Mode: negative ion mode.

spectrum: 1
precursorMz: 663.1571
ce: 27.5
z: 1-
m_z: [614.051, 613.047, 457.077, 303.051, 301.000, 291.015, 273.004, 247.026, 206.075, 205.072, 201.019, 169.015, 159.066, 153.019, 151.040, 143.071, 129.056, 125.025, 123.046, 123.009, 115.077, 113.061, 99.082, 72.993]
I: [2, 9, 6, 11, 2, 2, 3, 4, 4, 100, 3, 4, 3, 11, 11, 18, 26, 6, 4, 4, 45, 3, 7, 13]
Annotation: Best ion formula, uncertain: C30H31O17-.
Annotated peaks: m/z 72.993 C2HO3-; m/z 99.082 C6H11O-; m/z 115.077 C6H11O2-; m/z 125.025 C6H5O3-; m/z 129.056 C6H9O3-; m/z 143.071 C7H11O3-; m/z 151.040 C8H7O3-; m/z 153.019 C7H5O4-; m/z 205.072 C8H13O6-; m/z 247.026 C12H7O6-; m/z 303.051 C15H11O7-

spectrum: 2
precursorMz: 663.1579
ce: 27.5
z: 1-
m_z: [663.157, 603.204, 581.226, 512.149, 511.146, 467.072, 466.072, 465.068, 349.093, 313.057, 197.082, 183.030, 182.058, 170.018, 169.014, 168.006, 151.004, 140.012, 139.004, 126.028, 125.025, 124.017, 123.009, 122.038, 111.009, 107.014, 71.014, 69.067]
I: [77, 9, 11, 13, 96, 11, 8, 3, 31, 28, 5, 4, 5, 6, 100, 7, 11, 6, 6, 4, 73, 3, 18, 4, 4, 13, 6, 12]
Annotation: Composition C30H31O17-; not identified further.
Annotated peaks: m/z 71.014 C3H3O2-; m/z 125.025 C6H5O3-; m/z 169.014 C7H5O5-; m/z 183.030 C8H7O5-; m/z 197.082 C10H13O4-; m/z 313.057 C13H13O9-; m/z 349.093 C17H17O8-; m/z 511.146 C23H27O13-; m/z 663.157 precursor

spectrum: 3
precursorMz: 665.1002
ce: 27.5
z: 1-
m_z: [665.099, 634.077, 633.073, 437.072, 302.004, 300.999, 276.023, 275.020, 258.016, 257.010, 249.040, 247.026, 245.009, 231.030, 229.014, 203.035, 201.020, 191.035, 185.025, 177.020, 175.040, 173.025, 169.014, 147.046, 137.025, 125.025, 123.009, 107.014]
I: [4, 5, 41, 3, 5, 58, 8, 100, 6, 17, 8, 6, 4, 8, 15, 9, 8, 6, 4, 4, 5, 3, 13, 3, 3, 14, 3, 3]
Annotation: Likely formula C28H26O19 ([M-H]-, ion C28H25O19-). Likely class: Tannins.
Annotated peaks: m/z 125.025 C6H5O3-; m/z 169.014 C7H5O5-; m/z 175.040 C10H7O3-; m/z 191.035 C10H7O4-; m/z 203.035 C11H7O4-; m/z 231.030 C12H7O5-; m/z 247.026 C12H7O6-; m/z 249.040 C12H9O6-; m/z 275.020 C13H7O7-; m/z 633.073 C27H21O18- (loss of CH4O); m/z 665.099 precursor

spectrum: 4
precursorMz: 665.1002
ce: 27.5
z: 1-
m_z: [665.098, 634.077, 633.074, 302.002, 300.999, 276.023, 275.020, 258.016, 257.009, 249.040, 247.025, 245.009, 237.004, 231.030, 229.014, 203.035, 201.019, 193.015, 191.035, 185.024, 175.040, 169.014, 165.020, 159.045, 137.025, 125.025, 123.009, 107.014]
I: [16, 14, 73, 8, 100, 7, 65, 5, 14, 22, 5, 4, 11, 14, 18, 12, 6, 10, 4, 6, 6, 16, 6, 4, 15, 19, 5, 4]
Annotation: Likely formula C28H26O19 ([M-H]-, ion C28H25O19-). Likely class: Tannins.
Annotated peaks: m/z 125.025 C6H5O3-; m/z 137.025 C7H5O3-; m/z 159.045 C10H7O2-; m/z 165.020 C8H5O4-; m/z 169.014 C7H5O5-; m/z 175.040 C10H7O3-; m/z 191.035 C10H7O4-; m/z 193.015 C9H5O5-; m/z 203.035 C11H7O4-; m/z 231.030 C12H7O5-; m/z 247.025 C12H7O6-; m/z 249.040 C12H9O6-; m/z 275.020 C13H7O7-; m/z 633.074 C27H21O18- (loss of CH4O); m/z 665.098 precursor

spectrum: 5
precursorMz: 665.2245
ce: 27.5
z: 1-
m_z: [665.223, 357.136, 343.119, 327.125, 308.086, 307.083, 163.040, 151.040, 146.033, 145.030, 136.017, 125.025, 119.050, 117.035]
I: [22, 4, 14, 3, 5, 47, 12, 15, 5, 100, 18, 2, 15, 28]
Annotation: Likely formula C35H38O13 ([M-H]-, ion C35H37O13-).
Annotated peaks: m/z 117.035 C8H5O-; m/z 119.050 C8H7O-; m/z 136.017 C7H4O3-•; m/z 145.030 C9H5O2-; m/z 151.040 C8H7O3-; m/z 163.040 C9H7O3-; m/z 307.083 C15H15O7-; m/z 343.119 C19H19O6-; m/z 665.223 precursor

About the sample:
Organism listed for the study: Persicaria chinensis
Instrument: Q Exactive
Title: Reference metabolome of Persicaria chinensis, several tissues, redundant spectra removed
